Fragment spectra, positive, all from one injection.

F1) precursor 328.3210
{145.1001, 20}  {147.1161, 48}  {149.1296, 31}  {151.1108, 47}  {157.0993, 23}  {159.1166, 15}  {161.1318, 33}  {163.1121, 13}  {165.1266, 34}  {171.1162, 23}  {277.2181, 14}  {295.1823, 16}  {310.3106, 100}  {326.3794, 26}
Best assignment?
Composition C20H42NO2+; not identified further. Elutes at 209 s.
Peak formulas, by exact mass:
310.3106 C20H40NO+ (loss of H2O)
Candidates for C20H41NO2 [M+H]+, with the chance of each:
N,N-Dimethylsphingosine, CCCCCCCCCCCCCC=CC(O)C(CO)N(C)C 0.14
3-amino-2-methoxynonadec-5-en-4-ol, CCCCCCCCCCCCCC=CC(O)C(N)C(C)OC 0.06
something else 0.80

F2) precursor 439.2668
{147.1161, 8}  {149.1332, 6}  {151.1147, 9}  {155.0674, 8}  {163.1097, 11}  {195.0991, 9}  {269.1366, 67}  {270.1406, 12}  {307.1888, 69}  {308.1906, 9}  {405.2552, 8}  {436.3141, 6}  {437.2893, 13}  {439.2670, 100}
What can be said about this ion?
Likely formula C22H40O7 ([M+Na]+, ion C22H40NaO7+). Elutes at 212 s.
Peak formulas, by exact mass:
155.0674 C6H12NaO3+
195.0991 C9H16NaO3+
307.1888 C16H28NaO4+
439.2670 C22H40NaO7+ precursor

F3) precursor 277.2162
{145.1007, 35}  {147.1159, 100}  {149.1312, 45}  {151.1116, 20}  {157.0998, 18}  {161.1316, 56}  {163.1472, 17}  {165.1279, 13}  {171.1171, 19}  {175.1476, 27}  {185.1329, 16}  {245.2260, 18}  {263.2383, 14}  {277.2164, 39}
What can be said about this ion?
Composition C18H29O2+; not identified further. Elutes at 214 s.

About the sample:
Instrument: maXis
Study design: Synthetic mixtures of acyl esters were made by esterification with fatty acids of different chain lengths and analysed by LC-MS/MS to create reference MS/MS spectra. These spectra support reverse metabolomics searches of public data. No biological comparison is designed.
Material: synthetic acyl ester mixture with fatty acid C18:2
Method: LC-MS/MS, maXis Q-ToF, positive mode
Run type: standard
Study: Synthetic mixtures of acyl esters
Keywords: acyl esters, lipid
